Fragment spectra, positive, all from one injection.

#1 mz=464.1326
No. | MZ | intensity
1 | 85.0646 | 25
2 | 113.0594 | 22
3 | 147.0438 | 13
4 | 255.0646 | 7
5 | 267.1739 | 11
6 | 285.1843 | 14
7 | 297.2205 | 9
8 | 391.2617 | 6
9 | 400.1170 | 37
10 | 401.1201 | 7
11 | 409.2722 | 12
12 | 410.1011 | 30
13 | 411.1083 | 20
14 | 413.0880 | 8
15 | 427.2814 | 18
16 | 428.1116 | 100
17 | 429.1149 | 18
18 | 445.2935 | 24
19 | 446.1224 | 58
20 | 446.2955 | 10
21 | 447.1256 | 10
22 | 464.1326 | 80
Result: C25H22NO8+; most likely C25H21NO8 as [M+H]+. No structure assigned. Confidence 0.95. Observed at 306 s.
Annotated peaks: m/z 464.1326 C25H22NO8+ (precursor) | m/z 446.1224 C25H20NO7+ (loss of H2O) | m/z 428.1116 C25H18NO6+ (loss of 2 H2O) | m/z 411.1083 C25H17NO5+• | m/z 410.1011 C25H16NO5+ (loss of 3 H2O) | m/z 400.1170 C24H18NO5+ (loss of CH2O2 + H2O) | m/z 255.0646 C15H11O4+ | m/z 147.0438 C9H7O2+ | m/z 113.0594 C6H9O2+ | m/z 85.0646 C5H9O+
Ranked candidates for C25H21NO8 [M+H]+: Cc1cc2cc3c(c(O)c2c(=O)[nH]1)-c1c(c(O)c2oc4c(c(=O)c2c1O)C(O)CCC4O)CC3 (in silico) 0.05 | COc1c2c(c(O)c3c(=O)c4c(oc13)C(O)CCC4O)-c1c(cc3cc[nH]c(=O)c3c1O)CC2 (in silico) 0.05 | other 0.90

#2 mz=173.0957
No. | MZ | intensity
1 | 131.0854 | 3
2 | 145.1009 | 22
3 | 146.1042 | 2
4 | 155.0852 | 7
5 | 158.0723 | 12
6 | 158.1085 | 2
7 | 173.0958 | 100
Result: Ion formula C12H13O+; adduct and structure open. Confidence 0.99. Observed at 324 s.
Annotated peaks: m/z 173.0958 C12H13O+ (precursor) | m/z 158.0723 C11H10O+• | m/z 155.0852 C12H11+ (loss of H2O) | m/z 145.1009 C11H13+ (loss of CO) | m/z 131.0854 C10H11+ (loss of C2H2O)

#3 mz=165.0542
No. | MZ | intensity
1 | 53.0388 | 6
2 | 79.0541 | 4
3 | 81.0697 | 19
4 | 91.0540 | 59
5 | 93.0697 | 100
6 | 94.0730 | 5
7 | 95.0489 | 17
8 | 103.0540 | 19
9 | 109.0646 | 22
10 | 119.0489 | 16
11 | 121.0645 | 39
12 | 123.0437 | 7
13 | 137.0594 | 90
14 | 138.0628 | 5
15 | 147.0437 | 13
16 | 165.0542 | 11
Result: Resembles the [M+H]+ spectrum of 6-Hydroxy-4-methylcoumarin, 6-Hydroxy-4-methyl-2-benzopyrone (Cc1cc(=O)oc2ccc(O)cc12, m/z 177.0546); the precursor differs by -C. (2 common, 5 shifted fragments) Likely C9H8O3, observed as [M+H]+. Treat the relationship as a lead only. Observed at 325 s.
Annotated peaks: m/z 165.0542 C9H9O3+ (precursor) | m/z 147.0437 C9H7O2+ (loss of H2O) | m/z 137.0594 C8H9O2+ (loss of CO) | m/z 121.0645 C8H9O+ (loss of CO2) | m/z 119.0489 C8H7O+ (loss of CH2O2) | m/z 109.0646 C7H9O+ (loss of C2O2) | m/z 103.0540 C8H7+ (loss of CH2O3) | m/z 93.0697 C7H9+ (loss of C2O3) | m/z 91.0540 C7H7+ (loss of C2H2O3)

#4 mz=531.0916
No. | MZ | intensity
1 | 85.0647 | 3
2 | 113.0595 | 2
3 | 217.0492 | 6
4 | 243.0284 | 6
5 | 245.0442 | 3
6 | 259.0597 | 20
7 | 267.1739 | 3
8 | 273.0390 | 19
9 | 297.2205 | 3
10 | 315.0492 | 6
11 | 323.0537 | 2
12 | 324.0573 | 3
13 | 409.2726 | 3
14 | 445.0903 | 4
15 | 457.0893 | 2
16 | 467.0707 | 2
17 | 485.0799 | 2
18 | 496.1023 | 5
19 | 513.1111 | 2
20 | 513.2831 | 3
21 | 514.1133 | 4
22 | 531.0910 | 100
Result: C28H19O11+; most likely C28H18O11 as [M+H]+. No structure assigned. Confidence 0.92. Observed at 306 s.
Annotated peaks: m/z 531.0910 C28H19O11+ (precursor) | m/z 445.0903 C25H17O8+ (loss of C3H2O3) | m/z 323.0537 C18H11O6+ | m/z 315.0492 C16H11O7+ | m/z 273.0390 C14H9O6+ | m/z 259.0597 C14H11O5+ | m/z 245.0442 C13H9O5+ | m/z 243.0284 C13H7O5+ | m/z 217.0492 C12H9O4+
Ranked candidates for C28H18O11 [M+H]+: dialtenuisol, COc1cc(O)c2c(=O)oc3c(-c4c(O)cc5c(c4O)c(=O)oc4cc(O)cc(C)c45)c(O)c(O)cc3c2c1 0.22 | Ustilaginoidin B, Cc1cc(=O)c2c(O)c3c(O)cc(O)c(-c4c(O)cc(O)c5c(O)c6c(=O)cc(CO)oc6cc45)c3cc2o1 0.06 | other 0.72

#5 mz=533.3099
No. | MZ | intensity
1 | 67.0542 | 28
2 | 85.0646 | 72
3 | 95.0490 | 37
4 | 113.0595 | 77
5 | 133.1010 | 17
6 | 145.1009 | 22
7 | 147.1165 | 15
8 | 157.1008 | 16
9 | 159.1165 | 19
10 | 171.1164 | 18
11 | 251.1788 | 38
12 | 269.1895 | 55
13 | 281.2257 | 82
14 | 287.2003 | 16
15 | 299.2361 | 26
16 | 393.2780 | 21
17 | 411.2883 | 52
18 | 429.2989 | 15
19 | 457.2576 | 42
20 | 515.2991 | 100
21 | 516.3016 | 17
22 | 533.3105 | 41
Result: Ion formula C30H45O8+; adduct and structure open. Confidence 0.99. Observed at 317 s.
Annotated peaks: m/z 533.3105 C30H45O8+ (precursor) | m/z 515.2991 C30H43O7+ (loss of H2O) | m/z 457.2576 C27H37O6+ (loss of C3H8O2) | m/z 429.2989 C27H41O4+ | m/z 411.2883 C27H39O3+ | m/z 393.2780 C27H37O2+ | m/z 299.2361 C21H31O+ | m/z 287.2003 C19H27O2+ | m/z 281.2257 C21H29+ | m/z 269.1895 C19H25O+ | m/z 251.1788 C19H23+ | m/z 171.1164 C13H15+ | m/z 159.1165 C12H15+ | m/z 157.1008 C12H13+ | m/z 147.1165 C11H15+ | m/z 145.1009 C11H13+ | m/z 133.1010 C10H13+ | m/z 113.0595 C6H9O2+ | m/z 95.0490 C6H7O+ | m/z 85.0646 C5H9O+ | m/z 67.0542 C5H7+

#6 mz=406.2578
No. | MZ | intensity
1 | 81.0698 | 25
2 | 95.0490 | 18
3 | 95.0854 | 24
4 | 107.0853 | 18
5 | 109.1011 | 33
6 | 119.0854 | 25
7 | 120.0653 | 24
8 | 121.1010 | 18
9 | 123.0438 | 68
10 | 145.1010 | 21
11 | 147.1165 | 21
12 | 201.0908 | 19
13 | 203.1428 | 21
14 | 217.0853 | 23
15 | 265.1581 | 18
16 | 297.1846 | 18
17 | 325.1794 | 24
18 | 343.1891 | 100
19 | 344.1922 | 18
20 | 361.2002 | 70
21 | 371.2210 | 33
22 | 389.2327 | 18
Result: Ion formula C23H36NO5+; adduct and structure open. Confidence 0.99. Observed at 321 s.
Annotated peaks: m/z 389.2327 C23H33O5+ (loss of NH3) | m/z 371.2210 C23H31O4+ (loss of H2O + NH3) | m/z 361.2002 C21H29O5+ (loss of C2H7N) | m/z 343.1891 C21H27O4+ (loss of C2H9NO) | m/z 325.1794 C21H25O3+ (loss of C2H11NO2) | m/z 297.1846 C20H25O2+ | m/z 217.0853 C13H13O3+ | m/z 203.1428 C14H19O+ | m/z 201.0908 C13H13O2+ | m/z 147.1165 C11H15+ | m/z 145.1010 C11H13+ | m/z 123.0438 C7H7O2+ | m/z 119.0854 C9H11+ | m/z 109.1011 C8H13+ | m/z 107.0853 C8H11+ | m/z 95.0854 C7H11+ | m/z 95.0490 C6H7O+ | m/z 81.0698 C6H9+

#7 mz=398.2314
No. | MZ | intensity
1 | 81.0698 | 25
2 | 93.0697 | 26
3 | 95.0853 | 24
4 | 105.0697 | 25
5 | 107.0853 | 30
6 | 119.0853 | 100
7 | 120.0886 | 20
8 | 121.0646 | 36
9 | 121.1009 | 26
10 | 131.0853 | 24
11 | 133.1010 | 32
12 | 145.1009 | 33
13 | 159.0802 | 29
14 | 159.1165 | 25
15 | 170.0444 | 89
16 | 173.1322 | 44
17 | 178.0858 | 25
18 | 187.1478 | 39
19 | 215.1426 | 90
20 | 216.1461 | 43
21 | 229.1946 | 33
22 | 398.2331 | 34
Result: C24H32NO4+; most likely C24H31NO4 as [M+H]+. No structure assigned. Confidence 0.95. Observed at 321 s.
Annotated peaks: m/z 398.2331 C24H32NO4+ (precursor) | m/z 229.1946 C17H25+ | m/z 215.1426 C15H19O+ | m/z 187.1478 C14H19+ | m/z 178.0858 C10H12NO2+ | m/z 173.1322 C13H17+ | m/z 170.0444 C7H8NO4+ | m/z 159.1165 C12H15+ | m/z 159.0802 C11H11O+ | m/z 145.1009 C11H13+ | m/z 133.1010 C10H13+ | m/z 131.0853 C10H11+ | m/z 121.0646 C8H9O+ | m/z 119.0853 C9H11+ | m/z 107.0853 C8H11+ | m/z 105.0697 C8H9+ | m/z 95.0853 C7H11+ | m/z 93.0697 C7H9+ | m/z 81.0698 C6H9+

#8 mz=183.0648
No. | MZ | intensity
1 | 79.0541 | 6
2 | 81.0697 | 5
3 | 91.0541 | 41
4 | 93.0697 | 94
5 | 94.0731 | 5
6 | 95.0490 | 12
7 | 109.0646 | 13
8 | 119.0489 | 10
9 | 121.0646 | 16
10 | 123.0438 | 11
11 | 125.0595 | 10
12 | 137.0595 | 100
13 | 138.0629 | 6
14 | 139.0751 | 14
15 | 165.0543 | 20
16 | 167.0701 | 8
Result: C9H11O4+; most likely C9H10O4 as [M+H]+. No structure assigned. Confidence 0.95. Observed at 322 s.
Annotated peaks: m/z 165.0543 C9H9O3+ (loss of H2O) | m/z 139.0751 C8H11O2+ (loss of CO2) | m/z 137.0595 C8H9O2+ (loss of CH2O2) | m/z 125.0595 C7H9O2+ (loss of C2H2O2) | m/z 123.0438 C7H7O2+ (loss of C2H4O2) | m/z 121.0646 C8H9O+ (loss of CH2O3) | m/z 119.0489 C8H7O+ (loss of CH2O2 + H2O) | m/z 109.0646 C7H9O+ (loss of C2H2O3) | m/z 95.0490 C6H7O+ (loss of C3H4O3) | m/z 93.0697 C7H9+ (loss of C2H2O4) | m/z 91.0541 C7H7+ (loss of C2H4O4) | m/z 81.0697 C6H9+ | m/z 79.0541 C6H7+

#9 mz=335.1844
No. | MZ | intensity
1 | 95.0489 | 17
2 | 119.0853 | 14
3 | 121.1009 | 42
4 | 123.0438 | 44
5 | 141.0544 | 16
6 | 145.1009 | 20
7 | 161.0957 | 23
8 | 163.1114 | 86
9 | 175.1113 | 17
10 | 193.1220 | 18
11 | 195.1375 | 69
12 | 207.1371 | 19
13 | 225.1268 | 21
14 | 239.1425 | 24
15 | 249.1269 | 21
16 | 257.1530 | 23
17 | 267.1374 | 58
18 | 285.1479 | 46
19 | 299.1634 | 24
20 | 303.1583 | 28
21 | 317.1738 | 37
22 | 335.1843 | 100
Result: Ion formula C19H27O5+; adduct and structure open. Confidence 1.00. Observed at 312 s.
Annotated peaks: m/z 335.1843 C19H27O5+ (precursor) | m/z 317.1738 C19H25O4+ (loss of H2O) | m/z 303.1583 C18H23O4+ (loss of CH4O) | m/z 299.1634 C19H23O3+ (loss of 2 H2O) | m/z 285.1479 C18H21O3+ (loss of CH6O2) | m/z 267.1374 C18H19O2+ (loss of CH8O3) | m/z 257.1530 C17H21O2+ (loss of C2H6O3) | m/z 249.1269 C18H17O+ (loss of CH10O4) | m/z 239.1425 C17H19O+ (loss of C2H8O4) | m/z 225.1268 C16H17O+ | m/z 207.1371 C13H19O2+ | m/z 195.1375 C12H19O2+ | m/z 193.1220 C12H17O2+ | m/z 175.1113 C12H15O+ | m/z 163.1114 C11H15O+ | m/z 161.0957 C11H13O+ | m/z 145.1009 C11H13+ | m/z 141.0544 C7H9O3+ | m/z 123.0438 C7H7O2+ | m/z 119.0853 C9H11+ | m/z 95.0489 C6H7O+

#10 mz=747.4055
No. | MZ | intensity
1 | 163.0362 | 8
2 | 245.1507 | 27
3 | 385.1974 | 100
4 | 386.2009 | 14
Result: Ion formula C42H60NaO10+; adduct and structure open. Confidence 0.97. Observed at 324 s.
Annotated peaks: m/z 385.1974 C21H30NaO5+ | m/z 245.1507 C14H22NaO2+ | m/z 163.0362 C7H8NaO3+

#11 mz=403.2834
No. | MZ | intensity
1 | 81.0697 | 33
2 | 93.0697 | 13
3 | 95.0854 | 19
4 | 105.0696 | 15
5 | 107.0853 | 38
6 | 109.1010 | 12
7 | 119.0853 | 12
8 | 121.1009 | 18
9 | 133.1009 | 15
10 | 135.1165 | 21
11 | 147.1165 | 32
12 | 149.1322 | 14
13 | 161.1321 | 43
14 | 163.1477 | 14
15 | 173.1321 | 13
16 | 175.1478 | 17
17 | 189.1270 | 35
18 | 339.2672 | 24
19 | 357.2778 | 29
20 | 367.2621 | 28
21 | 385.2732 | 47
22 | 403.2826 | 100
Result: Ion formula C25H39O4+; adduct and structure open. Confidence 1.00. Observed at 314 s.
Annotated peaks: m/z 403.2826 C25H39O4+ (precursor) | m/z 385.2732 C25H37O3+ (loss of H2O) | m/z 367.2621 C25H35O2+ (loss of 2 H2O) | m/z 357.2778 C24H37O2+ (loss of CH2O2) | m/z 339.2672 C24H35O+ (loss of CH2O2 + H2O) | m/z 189.1270 C13H17O+ | m/z 175.1478 C13H19+ | m/z 173.1321 C13H17+ | m/z 163.1477 C12H19+ | m/z 161.1321 C12H17+ | m/z 149.1322 C11H17+ | m/z 147.1165 C11H15+ | m/z 135.1165 C10H15+ | m/z 133.1009 C10H13+ | m/z 119.0853 C9H11+ | m/z 109.1010 C8H13+ | m/z 107.0853 C8H11+ | m/z 105.0696 C8H9+ | m/z 95.0854 C7H11+ | m/z 93.0697 C7H9+ | m/z 81.0697 C6H9+

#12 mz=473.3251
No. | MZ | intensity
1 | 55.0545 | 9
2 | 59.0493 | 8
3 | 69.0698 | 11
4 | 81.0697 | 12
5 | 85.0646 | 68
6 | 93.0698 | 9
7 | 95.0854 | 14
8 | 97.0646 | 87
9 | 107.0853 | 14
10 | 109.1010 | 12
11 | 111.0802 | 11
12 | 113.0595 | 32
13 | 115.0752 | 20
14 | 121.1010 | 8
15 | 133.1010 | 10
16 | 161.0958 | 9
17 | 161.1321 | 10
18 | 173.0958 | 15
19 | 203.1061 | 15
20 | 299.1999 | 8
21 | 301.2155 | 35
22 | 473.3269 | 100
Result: Ion formula C29H45O5+; adduct and structure open. Class: Steroids and steroid derivatives. Confidence 0.99. Observed at 319 s.
Annotated peaks: m/z 473.3269 C29H45O5+ (precursor) | m/z 301.2155 C20H29O2+ | m/z 299.1999 C20H27O2+ | m/z 203.1061 C13H15O2+ | m/z 173.0958 C12H13O+ | m/z 161.1321 C12H17+ | m/z 161.0958 C11H13O+ | m/z 133.1010 C10H13+ | m/z 115.0752 C6H11O2+ | m/z 113.0595 C6H9O2+ | m/z 111.0802 C7H11O+ | m/z 109.1010 C8H13+ | m/z 107.0853 C8H11+ | m/z 97.0646 C6H9O+ | m/z 95.0854 C7H11+ | m/z 93.0698 C7H9+ | m/z 85.0646 C5H9O+ | m/z 81.0697 C6H9+ | m/z 69.0698 C5H9+ | m/z 59.0493 C3H7O+ | m/z 55.0545 C4H7+

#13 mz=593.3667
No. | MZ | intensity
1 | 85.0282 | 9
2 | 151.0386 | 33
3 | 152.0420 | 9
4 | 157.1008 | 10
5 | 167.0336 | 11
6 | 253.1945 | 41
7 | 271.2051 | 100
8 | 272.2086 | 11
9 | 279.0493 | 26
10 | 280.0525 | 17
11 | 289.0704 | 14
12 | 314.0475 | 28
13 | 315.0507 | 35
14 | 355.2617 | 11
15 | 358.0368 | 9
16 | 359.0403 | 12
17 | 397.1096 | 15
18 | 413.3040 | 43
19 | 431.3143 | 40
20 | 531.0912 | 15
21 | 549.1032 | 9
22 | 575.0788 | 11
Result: C33H53O9+; most likely C33H52O9 as [M+H]+. No structure assigned. Confidence 0.91. Observed at 313 s.
Annotated peaks: m/z 431.3143 C27H43O4+ | m/z 413.3040 C27H41O3+ | m/z 355.2617 C24H35O2+ | m/z 289.0704 C15H13O6+ | m/z 279.0493 C13H11O7+ | m/z 271.2051 C19H27O+ | m/z 253.1945 C19H25+ | m/z 167.0336 C8H7O4+ | m/z 157.1008 C12H13+ | m/z 151.0386 C8H7O3+ | m/z 85.0282 C4H5O2+

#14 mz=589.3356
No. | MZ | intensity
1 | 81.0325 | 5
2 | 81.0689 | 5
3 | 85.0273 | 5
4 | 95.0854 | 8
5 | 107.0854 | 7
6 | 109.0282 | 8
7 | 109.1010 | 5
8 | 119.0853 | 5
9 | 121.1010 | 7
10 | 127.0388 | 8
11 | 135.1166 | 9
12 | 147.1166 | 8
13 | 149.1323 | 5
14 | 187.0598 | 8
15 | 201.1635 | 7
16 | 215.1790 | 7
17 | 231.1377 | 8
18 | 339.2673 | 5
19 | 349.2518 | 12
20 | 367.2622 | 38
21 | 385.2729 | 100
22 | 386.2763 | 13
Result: C33H49O9+; most likely C33H48O9 as [M+H]+. No structure assigned. Confidence 0.91. Observed at 319 s.
Annotated peaks: m/z 385.2729 C25H37O3+ | m/z 367.2622 C25H35O2+ | m/z 349.2518 C25H33O+ | m/z 339.2673 C24H35O+ | m/z 231.1377 C15H19O2+ | m/z 215.1790 C16H23+ | m/z 201.1635 C15H21+ | m/z 187.0598 C8H11O5+ | m/z 149.1323 C11H17+ | m/z 147.1166 C11H15+ | m/z 135.1166 C10H15+ | m/z 127.0388 C6H7O3+ | m/z 119.0853 C9H11+ | m/z 109.1010 C8H13+ | m/z 109.0282 C6H5O2+ | m/z 107.0854 C8H11+ | m/z 95.0854 C7H11+ | m/z 85.0273 C4H5O2+ | m/z 81.0689 C6H9+ | m/z 81.0325 C5H5O+

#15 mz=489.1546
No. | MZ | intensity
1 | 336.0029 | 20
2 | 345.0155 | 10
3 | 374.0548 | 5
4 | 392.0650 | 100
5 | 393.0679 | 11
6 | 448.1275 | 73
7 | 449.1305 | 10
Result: Unknown. Observed at 315 s.

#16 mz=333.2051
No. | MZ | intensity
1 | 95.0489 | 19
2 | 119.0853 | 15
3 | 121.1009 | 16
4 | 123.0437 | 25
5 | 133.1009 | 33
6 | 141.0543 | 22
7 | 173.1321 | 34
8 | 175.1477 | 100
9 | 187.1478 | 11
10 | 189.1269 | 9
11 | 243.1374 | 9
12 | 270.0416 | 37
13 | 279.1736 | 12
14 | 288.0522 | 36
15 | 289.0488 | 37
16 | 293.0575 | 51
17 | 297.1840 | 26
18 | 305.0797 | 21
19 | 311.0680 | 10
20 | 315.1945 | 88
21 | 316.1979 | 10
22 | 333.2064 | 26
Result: C20H29O4+; most likely C20H28O4 as [M+H]+. No structure assigned. Confidence 0.98. Observed at 319 s.
Annotated peaks: m/z 333.2064 C20H29O4+ (precursor) | m/z 315.1945 C20H27O3+ (loss of H2O) | m/z 297.1840 C20H25O2+ (loss of 2 H2O) | m/z 279.1736 C20H23O+ (loss of 3 H2O) | m/z 243.1374 C16H19O2+ (loss of C4H10O2) | m/z 189.1269 C13H17O+ | m/z 187.1478 C14H19+ | m/z 175.1477 C13H19+ | m/z 173.1321 C13H17+ | m/z 141.0543 C7H9O3+ | m/z 133.1009 C10H13+ | m/z 123.0437 C7H7O2+ | m/z 119.0853 C9H11+ | m/z 95.0489 C6H7O+
Ranked candidates for C20H28O4 [M+H]+: Marrubiin, CC1CC2OC(=O)C3(C)CCCC(C)(C23)C1(O)CCc1ccoc1 0.23 | CC1=CCCC2C1(C)C(O)CC(C)C21CC(c2ccoc2)OC1O 0.03 | other 0.74

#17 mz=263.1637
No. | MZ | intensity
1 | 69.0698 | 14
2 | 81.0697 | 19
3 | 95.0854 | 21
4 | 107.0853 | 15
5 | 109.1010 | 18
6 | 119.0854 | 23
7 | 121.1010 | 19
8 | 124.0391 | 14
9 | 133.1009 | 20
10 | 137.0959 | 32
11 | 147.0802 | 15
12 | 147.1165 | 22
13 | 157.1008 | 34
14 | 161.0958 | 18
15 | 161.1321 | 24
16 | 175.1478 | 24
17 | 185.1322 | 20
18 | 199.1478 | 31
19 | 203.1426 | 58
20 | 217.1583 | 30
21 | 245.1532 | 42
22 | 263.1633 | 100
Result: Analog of Damsin (C=C1C(=O)OC2C1CCC(C)C1CCC(=O)C12C); mass difference +14.0157, +CH2. 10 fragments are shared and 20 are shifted. Ion C16H23O3+, neutral C16H22O3. The link is tentative. Observed at 308 s.
Annotated peaks: m/z 263.1633 C16H23O3+ (precursor) | m/z 245.1532 C16H21O2+ (loss of H2O) | m/z 217.1583 C15H21O+ (loss of CH2O2) | m/z 203.1426 C14H19O+ (loss of C2H4O2) | m/z 199.1478 C15H19+ (loss of CH2O2 + H2O) | m/z 185.1322 C14H17+ (loss of C2H6O3) | m/z 175.1478 C13H19+ (loss of C3H4O3) | m/z 161.1321 C12H17+ | m/z 161.0958 C11H13O+ | m/z 157.1008 C12H13+ | m/z 147.1165 C11H15+ | m/z 147.0802 C10H11O+ | m/z 137.0959 C9H13O+ | m/z 133.1009 C10H13+ | m/z 119.0854 C9H11+ | m/z 109.1010 C8H13+ | m/z 107.0853 C8H11+ | m/z 95.0854 C7H11+ | m/z 81.0697 C6H9+

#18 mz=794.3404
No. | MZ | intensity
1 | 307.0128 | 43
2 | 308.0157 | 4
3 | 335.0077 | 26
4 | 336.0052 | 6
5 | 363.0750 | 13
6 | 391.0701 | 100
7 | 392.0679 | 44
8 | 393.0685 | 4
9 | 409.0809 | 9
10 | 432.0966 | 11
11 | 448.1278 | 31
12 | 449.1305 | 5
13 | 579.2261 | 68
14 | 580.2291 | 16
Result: Unknown. Observed at 314 s.

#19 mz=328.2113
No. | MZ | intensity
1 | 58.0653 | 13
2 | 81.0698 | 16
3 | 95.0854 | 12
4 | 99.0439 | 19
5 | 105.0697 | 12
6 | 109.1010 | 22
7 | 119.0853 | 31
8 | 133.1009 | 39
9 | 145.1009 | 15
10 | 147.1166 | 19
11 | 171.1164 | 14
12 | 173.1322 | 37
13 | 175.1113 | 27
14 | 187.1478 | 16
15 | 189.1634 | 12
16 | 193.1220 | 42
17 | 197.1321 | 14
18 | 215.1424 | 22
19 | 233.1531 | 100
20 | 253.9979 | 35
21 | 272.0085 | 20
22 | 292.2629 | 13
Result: C17H30NO5+; most likely C17H26O5 as [M+NH4]+. No structure assigned. Confidence 0.97. Observed at 309 s.
Annotated peaks: m/z 233.1531 C15H21O2+ (loss of C2H9NO3) | m/z 215.1424 C15H19O+ | m/z 197.1321 C15H17+ | m/z 193.1220 C12H17O2+ | m/z 189.1634 C14H21+ | m/z 187.1478 C14H19+ | m/z 175.1113 C12H15O+ | m/z 173.1322 C13H17+ | m/z 171.1164 C13H15+ | m/z 147.1166 C11H15+ | m/z 145.1009 C11H13+ | m/z 133.1009 C10H13+ | m/z 119.0853 C9H11+ | m/z 109.1010 C8H13+ | m/z 105.0697 C8H9+ | m/z 99.0439 C5H7O2+ | m/z 95.0854 C7H11+ | m/z 81.0698 C6H9+

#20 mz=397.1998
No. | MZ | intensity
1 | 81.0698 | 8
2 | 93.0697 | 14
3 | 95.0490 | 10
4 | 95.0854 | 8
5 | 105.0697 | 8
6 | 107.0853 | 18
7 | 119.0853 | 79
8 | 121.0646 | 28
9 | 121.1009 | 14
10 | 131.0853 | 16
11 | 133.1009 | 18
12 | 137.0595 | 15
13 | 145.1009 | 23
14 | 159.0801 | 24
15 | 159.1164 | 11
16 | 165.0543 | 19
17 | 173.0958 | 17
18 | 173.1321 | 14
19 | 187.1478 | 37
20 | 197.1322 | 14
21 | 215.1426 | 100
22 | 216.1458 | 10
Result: Best ion formula, uncertain: C24H29O5+. This ion alone may not settle the call. Confidence 0.90. Observed at 323 s.
Annotated peaks: m/z 215.1426 C15H19O+ | m/z 197.1322 C15H17+ | m/z 187.1478 C14H19+ | m/z 173.1321 C13H17+ | m/z 173.0958 C12H13O+ | m/z 165.0543 C9H9O3+ | m/z 159.1164 C12H15+ | m/z 159.0801 C11H11O+ | m/z 145.1009 C11H13+ | m/z 137.0595 C8H9O2+ | m/z 133.1009 C10H13+ | m/z 131.0853 C10H11+ | m/z 121.0646 C8H9O+ | m/z 119.0853 C9H11+ | m/z 107.0853 C8H11+ | m/z 105.0697 C8H9+ | m/z 95.0854 C7H11+ | m/z 95.0490 C6H7O+ | m/z 93.0697 C7H9+ | m/z 81.0698 C6H9+

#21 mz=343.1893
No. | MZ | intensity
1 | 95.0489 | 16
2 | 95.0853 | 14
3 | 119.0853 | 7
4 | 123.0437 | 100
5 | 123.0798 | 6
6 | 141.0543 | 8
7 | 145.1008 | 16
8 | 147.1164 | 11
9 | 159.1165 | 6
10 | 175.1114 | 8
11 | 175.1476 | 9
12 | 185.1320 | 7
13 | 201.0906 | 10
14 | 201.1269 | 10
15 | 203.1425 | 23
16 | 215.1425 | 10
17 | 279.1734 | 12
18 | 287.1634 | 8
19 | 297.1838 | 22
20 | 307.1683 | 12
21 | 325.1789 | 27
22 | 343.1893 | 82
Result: Ion formula C21H27O4+; adduct and structure open. Confidence 1.00. Observed at 320 s.
Annotated peaks: m/z 343.1893 C21H27O4+ (precursor) | m/z 325.1789 C21H25O3+ (loss of H2O) | m/z 307.1683 C21H23O2+ (loss of 2 H2O) | m/z 297.1838 C20H25O2+ (loss of CH2O2) | m/z 287.1634 C18H23O3+ (loss of C3H4O) | m/z 279.1734 C20H23O+ (loss of CH2O2 + H2O) | m/z 215.1425 C15H19O+ | m/z 203.1425 C14H19O+ | m/z 201.1269 C14H17O+ | m/z 201.0906 C13H13O2+ | m/z 185.1320 C14H17+ | m/z 175.1476 C13H19+ | m/z 175.1114 C12H15O+ | m/z 159.1165 C12H15+ | m/z 147.1164 C11H15+ | m/z 145.1008 C11H13+ | m/z 141.0543 C7H9O3+ | m/z 123.0798 C8H11O+ | m/z 123.0437 C7H7O2+ | m/z 119.0853 C9H11+ | m/z 95.0853 C7H11+ | m/z 95.0489 C6H7O+

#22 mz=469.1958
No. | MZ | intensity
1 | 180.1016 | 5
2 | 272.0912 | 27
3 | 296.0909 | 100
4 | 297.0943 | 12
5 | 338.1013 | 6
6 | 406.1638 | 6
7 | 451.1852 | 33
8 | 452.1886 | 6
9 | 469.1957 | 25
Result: C25H29N2O7+; most likely C25H28N2O7 as [M+H]+. No structure assigned. Confidence 0.90. Observed at 310 s.
Annotated peaks: m/z 469.1957 C25H29N2O7+ (precursor) | m/z 451.1852 C25H27N2O6+ (loss of H2O) | m/z 406.1638 C24H24NO5+ (loss of CH5NO2) | m/z 338.1013 C19H16NO5+ | m/z 296.0909 C17H14NO4+ | m/z 272.0912 C15H14NO4+ | m/z 180.1016 C10H14NO2+

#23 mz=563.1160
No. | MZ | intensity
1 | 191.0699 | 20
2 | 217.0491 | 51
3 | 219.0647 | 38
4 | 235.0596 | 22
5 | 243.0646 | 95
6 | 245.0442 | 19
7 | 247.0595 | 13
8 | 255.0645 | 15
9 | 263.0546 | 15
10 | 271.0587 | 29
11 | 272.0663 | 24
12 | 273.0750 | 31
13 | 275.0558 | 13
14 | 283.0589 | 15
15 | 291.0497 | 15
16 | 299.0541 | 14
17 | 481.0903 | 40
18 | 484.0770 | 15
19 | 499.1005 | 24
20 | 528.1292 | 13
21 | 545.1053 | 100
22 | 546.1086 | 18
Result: C29H23O12+; most likely C29H22O12 as [M+H]+. No structure assigned. Confidence 0.97. Observed at 319 s.
Annotated peaks: m/z 545.1053 C29H21O11+ (loss of H2O) | m/z 499.1005 C28H19O9+ (loss of CH2O2 + H2O) | m/z 484.0770 C27H16O9+• | m/z 481.0903 C28H17O8+ (loss of CH6O4) | m/z 299.0541 C16H11O6+ | m/z 291.0497 C14H11O7+ | m/z 283.0589 C16H11O5+ | m/z 273.0750 C15H13O5+ | m/z 271.0587 C15H11O5+ | m/z 263.0546 C13H11O6+ | m/z 255.0645 C15H11O4+ | m/z 247.0595 C13H11O5+ | m/z 245.0442 C13H9O5+ | m/z 243.0646 C14H11O4+ | m/z 235.0596 C12H11O5+ | m/z 219.0647 C12H11O4+ | m/z 217.0491 C12H9O4+ | m/z 191.0699 C11H11O3+

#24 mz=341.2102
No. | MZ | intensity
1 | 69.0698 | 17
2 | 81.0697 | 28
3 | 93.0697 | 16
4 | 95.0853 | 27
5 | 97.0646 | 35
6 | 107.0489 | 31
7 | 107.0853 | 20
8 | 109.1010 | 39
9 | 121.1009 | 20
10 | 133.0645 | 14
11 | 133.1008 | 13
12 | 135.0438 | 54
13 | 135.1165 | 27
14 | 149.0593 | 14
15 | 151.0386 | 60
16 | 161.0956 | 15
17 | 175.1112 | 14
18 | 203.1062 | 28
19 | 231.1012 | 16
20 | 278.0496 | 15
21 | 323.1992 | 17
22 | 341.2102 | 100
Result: Ion formula C22H29O3+; adduct and structure open. Confidence 1.00. Observed at 315 s.
Annotated peaks: m/z 341.2102 C22H29O3+ (precursor) | m/z 323.1992 C22H27O2+ (loss of H2O) | m/z 231.1012 C14H15O3+ | m/z 203.1062 C13H15O2+ | m/z 175.1112 C12H15O+ | m/z 161.0956 C11H13O+ | m/z 151.0386 C8H7O3+ | m/z 149.0593 C9H9O2+ | m/z 135.1165 C10H15+ | m/z 135.0438 C8H7O2+ | m/z 133.1008 C10H13+ | m/z 133.0645 C9H9O+ | m/z 109.1010 C8H13+ | m/z 107.0853 C8H11+ | m/z 107.0489 C7H7O+ | m/z 97.0646 C6H9O+ | m/z 95.0853 C7H11+ | m/z 93.0697 C7H9+ | m/z 81.0697 C6H9+ | m/z 69.0698 C5H9+

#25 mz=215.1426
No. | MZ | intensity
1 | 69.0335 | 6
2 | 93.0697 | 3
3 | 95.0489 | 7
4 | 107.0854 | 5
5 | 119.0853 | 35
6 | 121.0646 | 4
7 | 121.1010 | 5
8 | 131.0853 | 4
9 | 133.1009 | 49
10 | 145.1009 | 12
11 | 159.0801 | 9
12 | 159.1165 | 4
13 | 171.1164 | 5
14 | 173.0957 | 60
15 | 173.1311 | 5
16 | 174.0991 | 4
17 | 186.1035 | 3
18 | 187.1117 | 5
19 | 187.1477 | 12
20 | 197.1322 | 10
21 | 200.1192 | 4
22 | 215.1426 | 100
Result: Ion formula C15H19O+; adduct and structure open. Confidence 1.00. May be an in-source fragment of scan 20. Observed at 323 s.
Annotated peaks: m/z 215.1426 C15H19O+ (precursor) | m/z 197.1322 C15H17+ (loss of H2O) | m/z 187.1477 C14H19+ (loss of CO) | m/z 187.1117 C13H15O+ (loss of C2H4) | m/z 173.0957 C12H13O+ (loss of C3H6) | m/z 171.1164 C13H15+ (loss of C2H4O) | m/z 159.1165 C12H15+ (loss of C3H4O) | m/z 159.0801 C11H11O+ (loss of C4H8) | m/z 145.1009 C11H13+ (loss of C4H6O) | m/z 133.1009 C10H13+ (loss of C5H6O) | m/z 131.0853 C10H11+ (loss of C5H8O) | m/z 121.0646 C8H9O+ (loss of C7H10) | m/z 119.0853 C9H11+ (loss of C6H8O) | m/z 107.0854 C8H11+ | m/z 95.0489 C6H7O+ | m/z 93.0697 C7H9+ | m/z 69.0335 C4H5O+

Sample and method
Organism or sample type: Alternaria
MS platform: Q Exactive
This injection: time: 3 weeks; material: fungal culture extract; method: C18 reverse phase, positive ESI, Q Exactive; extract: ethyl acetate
Title: Chemical and Genetic Fungal Diversity
Accession: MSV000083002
